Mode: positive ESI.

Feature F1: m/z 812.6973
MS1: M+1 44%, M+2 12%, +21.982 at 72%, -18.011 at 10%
184.0732	100;
252.2682	5 C17H34N+;
253.2723	4;
264.2685	66 C18H34N+;
265.2718	31;
282.2791	7 C18H36NO+;
283.2817	3;
368.3890	2;
603.6246	3;
614.6231	3;
615.6267	15;
617.6413	3;
632.6335	9 C42H82NO2+;
633.6367	45;
651.6475	10;
794.6849	2;
795.6898	98;
796.6918	2
ID: hexosylceramide; HexCer 18:1;O2/24:0; C48H93NO8; [M+H]+. RT = 518 s CE 21.

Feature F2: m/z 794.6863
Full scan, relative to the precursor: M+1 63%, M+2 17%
252.2684	5 C17H34N+;
264.2683	67 C18H34N+;
265.2715	2;
282.2789	5 C18H36NO+;
368.3884	1;
602.6228	2;
614.6227	10 C42H80NO+;
616.6385	5 C42H82NO+;
632.6334	6 C42H82NO2+;
794.6855	100 C48H92NO7+ (precursor)
ID: Likely formula C48H93NO8 ([M+H-H2O]+, ion C48H92NO7+). RT = 518 s CE 21.

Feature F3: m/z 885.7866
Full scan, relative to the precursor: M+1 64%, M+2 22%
252.2691	6 C17H34N+;
264.2684	100 C18H34N+;
282.2785	9 C18H36NO+;
309.6861	2;
602.6234	4;
614.6225	24;
616.6366	6;
632.6331	60 C42H82NO2+;
633.6340	4;
650.6435	6 C42H84NO3+;
691.6187	2;
794.6864	100;
795.6934	6;
799.5172	3;
812.6971	74 C48H94NO8+;
813.6945	4 C47H93N2O8+;
852.4580	2;
885.7867	5 C52H105N2O8+ (precursor)
ID: [M+NH4]+ of HexCer 46:1;O2, C52H101NO8. RT = 518 s CE 21.

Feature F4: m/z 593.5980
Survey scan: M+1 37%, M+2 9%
282.2788	1;
309.3264	25 C20H41N2+;
310.3104	43 C20H40NO+;
311.3139	1;
327.3371	36 C20H43N2O+;
338.3426	1;
355.3688	1;
575.5861	1;
593.5976	100 C38H77N2O2+ (precursor)
ID: The ion is C38H77N2O2+. RT = 520 s CE 21.

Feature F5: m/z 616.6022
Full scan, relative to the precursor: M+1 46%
236.2371	1;
238.2531	3 C16H32N+;
250.2528	33 C17H32N+;
252.2683	4 C17H34N+;
264.2685	50 C18H34N+;
265.2716	1;
268.2635	5 C17H34NO+;
282.2791	7 C18H36NO+;
586.5931	3 C40H76NO+;
598.5917	7 C41H76NO+;
616.6017	100 C41H78NO2+ (precursor)
ID: The ion is C41H78NO2+. RT = 521 s CE 21.

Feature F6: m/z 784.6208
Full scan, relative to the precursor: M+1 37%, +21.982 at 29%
95.0858	3 C7H11+;
97.1013	3 C7H13+;
121.1013	2 C9H13+;
184.0732	24 C5H15NO4P+;
207.9980	3;
311.2589	2 C19H35O3+;
321.3162	2;
339.2893	13 C21H39O3+;
364.2625	4 C25H34NO+;
367.3212	2 C23H43O3+;
390.2767	14 C20H41NO4P+;
392.2923	6 C20H43NO4P+;
393.3367	19 C25H45O3+;
395.3519	42 C25H47O3+;
421.3676	17 C27H49O3+;
446.3416	3;
643.6038	11 C43H79O3+;
784.6241	100 C45H87NO7P+ (precursor)
ID: The ion is C45H87NO7P+. Likely class: Glycerophospholipids. RT = 522 s CE 21.

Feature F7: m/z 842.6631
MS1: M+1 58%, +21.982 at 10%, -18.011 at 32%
184.0732	100 C5H15NO4P+;
657.5793	2;
842.6604	71 C48H93NO8P+ (precursor)
ID: Likely formula C48H92NO8P ([M+H]+, ion C48H93NO8P+). Likely class: Glycerophospholipids. RT = 524 s CE 21.

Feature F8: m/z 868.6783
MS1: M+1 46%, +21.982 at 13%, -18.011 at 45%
184.0733	100 C5H15NO4P+;
207.9985	4;
868.6799	75 C50H95NO8P+ (precursor)
ID: Level 3: PC 42:3 | C50H94NO8P | [M+H]+. Sum composition; the individual chains are not resolved. RT = 524 s CE 21.

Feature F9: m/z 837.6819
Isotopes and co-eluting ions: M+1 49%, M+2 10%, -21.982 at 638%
146.9818	3 C2H5NaO4P+;
654.6152	40 C42H81NNaO2+;
655.6193	2;
778.6079	48 C44H86NNaO6P+;
779.6122	3;
837.6827	100 C47H95N2NaO6P+ (precursor)
ID: The ion is C47H95N2NaO6P+. RT = 525 s CE 21.

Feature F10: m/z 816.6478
86.0965	2;
184.0733	100 C5H15NO4P+;
185.0770	10
ID: Likely formula C46H90NO8P ([M+H]+, ion C46H91NO8P+). RT = 526 s CE 21.

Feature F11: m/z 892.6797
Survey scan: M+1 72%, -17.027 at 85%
184.0733	100 C5H15NO4P+;
892.6795	91 C52H95NO8P+ (precursor)
ID: phosphatidylcholine; PC 44:5; C52H94NO8P; [M+H]+. RT = 527 s CE 21.

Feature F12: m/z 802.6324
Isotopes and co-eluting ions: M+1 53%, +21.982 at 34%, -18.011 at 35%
184.0732	28 C5H15NO4P+;
185.0767	3;
413.2659	14 C19H42O7P+;
661.6121	100 C43H81O4+;
662.6154	5;
802.6275	54 C45H89NO8P+ (precursor)
ID: The ion is C45H89NO8P+. RT = 528 s CE 21.

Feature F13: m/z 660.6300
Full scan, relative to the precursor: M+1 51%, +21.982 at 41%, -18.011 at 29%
81.0507	9;
200.2267	8;
246.8235	9;
262.2532	54 C18H32N+;
264.2685	20 C18H34N+;
525.3970	8;
642.6170	100 C43H80NO2+;
643.5888	49
ID: Formula C43H81NO3 ([M+H]+), rings plus double bonds: 4. No structure assigned. RT = 529 s CE 21.

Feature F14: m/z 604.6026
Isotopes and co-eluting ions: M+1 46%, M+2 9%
236.2372	3;
252.2684	8 C17H34N+;
264.2684	88 C18H34N+;
265.2717	2;
282.2790	14 C18H36NO+;
340.3573	2;
574.5920	2;
586.5916	7 C40H76NO+;
604.6017	100 C40H78NO2+ (precursor)
ID: The ion is C40H78NO2+. RT = 530 s CE 21.

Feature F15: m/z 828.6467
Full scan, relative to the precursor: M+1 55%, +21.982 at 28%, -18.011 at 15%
184.0734	17 C5H15NO4P+;
349.3474	3;
687.6282	100 C45H83O4+;
688.6310	6;
810.7086	3;
828.6458	60 C47H91NO8P+ (precursor)
ID: The ion is C47H91NO8P+. RT = 530 s CE 21.

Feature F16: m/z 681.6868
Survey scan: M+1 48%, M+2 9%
81.0698	11 C6H9+;
85.1012	15 C6H13+;
88.1120	27 C5H14N+;
95.0855	17 C7H11+;
97.1011	10 C7H13+;
108.1282	5;
109.1013	8 C8H13+;
264.2680	5 C18H34N+;
267.2676	13 C18H35O+;
334.2701	4;
341.3051	100 C21H41O3+;
370.0438	5;
604.6046	7;
664.4520	7
ID: Formula C43H88N2O3 ([M+H]+), rings plus double bonds: 1. No structure assigned. RT = 531 s CE 21.

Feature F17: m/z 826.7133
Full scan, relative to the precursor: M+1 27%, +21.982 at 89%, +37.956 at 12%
184.0733	100;
252.2685	3;
264.2685	31 C18H34N+;
278.2834	5 C19H36N+;
282.2787	3;
628.6371	7 C43H82NO+;
630.6538	3;
646.6488	18 C43H84NO2+;
664.6586	3;
808.7014	33 C49H94NO7+;
809.7021	3
ID: [M+H]+ of HexCer 18:1;O2/25:0, C49H95NO8 (rule-based lipid annotation). RT = 532 s CE 21.

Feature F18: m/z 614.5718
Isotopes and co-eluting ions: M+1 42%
83.0857	3;
264.2686	19 C18H34N+;
265.2720	25;
266.2755	8;
313.2738	49 C19H37O3+;
313.2965	2;
341.3051	47 C21H41O3+;
579.5344	100 C37H71O4+;
580.5392	2;
597.5472	2
ID: diacylglycerol; DG 16:0_18:0; C37H72O5; [M+NH4]+. The spectrum gives chain length, not branching or attachment site. RT = 534 s CE 21.

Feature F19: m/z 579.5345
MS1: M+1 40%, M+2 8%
67.0542	1 C5H7+;
69.0699	1 C5H9+;
71.0855	4 C5H11+;
81.0699	3 C6H9+;
83.0855	2 C6H11+;
85.1012	3 C6H13+;
95.0855	4 C7H11+;
97.1012	2 C7H13+;
109.1012	3 C8H13+;
111.1169	1 C8H15+;
123.1168	2 C9H15+;
137.1324	1 C10H17+;
239.2369	2 C16H31O+;
267.2682	1 C18H35O+;
579.5340	100 C37H71O4+ (precursor)
ID: The ion is C37H71O4+. RT = 534 s CE 21.

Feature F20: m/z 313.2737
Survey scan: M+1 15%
57.0334	1 C3H5O+;
57.0699	6 C4H9+;
66.9017	1;
69.0699	1 C5H9+;
71.0856	4 C5H11+;
72.9735	1;
81.0699	1 C6H9+;
85.1013	2 C6H13+;
95.0854	2 C7H11+;
96.8714	1;
97.1013	1 C7H13+;
109.1013	2 C8H13+;
123.1169	1 C9H15+;
137.1324	1 C10H17+;
202.0876	1;
257.2469	3 C16H33O2+;
287.8632	1;
313.2737	100 C19H37O3+ (precursor)
ID: The ion is C19H37O3+. Likely class: Glycerolipids. May be an in-source fragment of F18. RT = 537 s CE 21.

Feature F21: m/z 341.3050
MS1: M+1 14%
57.0336	2 C3H5O+;
57.0700	5 C4H9+;
71.0855	4 C5H11+;
73.0307	1;
81.0698	2 C6H9+;
83.0856	1 C6H11+;
85.1011	2 C6H13+;
97.1011	2 C7H13+;
109.1012	1 C8H13+;
111.1165	1 C8H15+;
125.1465	1;
170.9883	1;
220.0488	1;
285.2792	3 C18H37O2+;
337.9128	1;
341.3049	100 C21H41O3+ (precursor)
ID: The ion is C21H41O3+. RT = 537 s CE 21.

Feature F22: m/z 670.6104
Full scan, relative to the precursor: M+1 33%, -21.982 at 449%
74.0964	1 C4H12N+;
88.1121	1 C5H14N+;
102.1276	2 C6H16N+;
145.9101	1;
294.0570	1;
296.2493	1 C22H32+•;
481.4251	2;
509.4563	2;
652.6530	1;
670.6105	100 C42H81NNaO3+ (precursor)
ID: [M+Na]+ of Cer 42:2;O2, C42H81NO3. This ion alone may not settle the call. RT = 541 s CE 21.

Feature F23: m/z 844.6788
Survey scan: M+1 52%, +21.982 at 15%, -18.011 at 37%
184.0733	100 C5H15NO4P+;
659.5953	6 C43H79O4+;
844.6766	75 C48H95NO8P+ (precursor)
ID: PC 40:1, C48H94NO8P, [M+H]+; phosphatidylcholine by its class-specific fragments. RT = 542 s CE 21.

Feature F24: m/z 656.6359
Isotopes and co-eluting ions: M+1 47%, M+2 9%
250.2526	5 C17H32N+;
252.2682	2;
262.2529	55 C18H32N+;
264.2685	27 C18H34N+;
280.2635	9 C18H34NO+;
282.2791	4 C18H36NO+;
290.2843	3 C20H36N+;
626.6230	2 C43H80NO+;
638.6227	7 C44H80NO+;
656.6334	100 C44H82NO2+ (precursor)
ID: The ion is C44H82NO2+. RT = 542 s CE 21.

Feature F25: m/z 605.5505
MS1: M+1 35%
67.0543	1 C5H7+;
69.0698	2 C5H9+;
71.0855	2 C5H11+;
81.0700	4 C6H9+;
83.0857	3 C6H11+;
85.1012	2 C6H13+;
95.0854	4 C7H11+;
97.1011	3 C7H13+;
109.1012	3 C8H13+;
111.1171	1 C8H15+;
121.1012	1 C9H13+;
123.1167	2 C9H15+;
135.1171	1 C10H15+;
149.1330	1 C11H17+;
151.1481	1 C11H19+;
265.2528	2 C18H33O+;
267.2679	1 C18H35O+;
605.5498	100 C39H73O4+ (precursor)
ID: The ion is C39H73O4+. Likely class: Glycerolipids. RT = 542 s CE 21.

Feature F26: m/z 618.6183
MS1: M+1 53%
238.2527	3 C16H32N+;
250.2527	29 C17H32N+;
252.2685	6 C17H34N+;
264.2685	59 C18H34N+;
268.2635	5 C17H34NO+;
282.2790	9 C18H36NO+;
354.3728	2;
588.6078	2;
600.6078	6 C41H78NO+;
618.6176	100 C41H80NO2+ (precursor)
ID: The ion is C41H80NO2+. RT = 544 s CE 21.

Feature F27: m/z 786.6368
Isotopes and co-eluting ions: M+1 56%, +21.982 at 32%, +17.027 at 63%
184.0733	100 C5H15NO4P+;
203.0860	6 C16H11+;
339.2899	6 C21H39O3+;
364.2620	4;
392.2926	6 C20H43NO4P+;
395.3519	28 C25H47O3+;
423.3841	10 C27H51O3+;
645.6190	3
ID: The ion is C45H89NO7P+. RT = 545 s CE 21.

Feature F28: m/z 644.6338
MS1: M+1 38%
250.2526	6 C17H32N+;
252.2687	6 C17H34N+;
262.2525	3;
264.2685	69 C18H34N+;
268.2631	1;
278.2842	7 C19H36N+;
282.2791	11 C18H36NO+;
296.2945	1;
614.6231	2;
626.6227	7 C43H80NO+;
644.6335	100 C43H82NO2+ (precursor)
ID: The ion is C43H82NO2+. Likely class: Sphingolipids. RT = 548 s CE 21.

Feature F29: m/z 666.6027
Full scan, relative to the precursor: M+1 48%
102.1276	100;
299.3057	4;
310.3111	6 C20H40NO+;
331.8376	4;
339.2888	10 C21H39O3+;
341.3052	45 C21H41O3+;
357.1094	4;
365.3042	48 C23H41O3+;
367.3206	10 C23H43O3+;
553.3352	7;
554.3399	4;
565.5673	18;
571.8436	4;
593.5964	10;
602.2296	5;
610.3994	8;
631.5657	60 C41H75O4+;
649.5745	5
ID: The ion is C41H80NO5+. RT = 548 s CE 21.

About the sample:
Organism: Homo sapiens; human cytomegalovirus
MS platform: Thermo Orbitrap Exploris 240
Strain: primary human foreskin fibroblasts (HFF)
Method: positive mode, reversed phase C18
Material: cultured primary fibroblast cells
Time: 72 hours post infection
Treatment: HCMV infection with vehicle (water)
Sample metadata: dna synthesis inhibtor: H20 Time
Project: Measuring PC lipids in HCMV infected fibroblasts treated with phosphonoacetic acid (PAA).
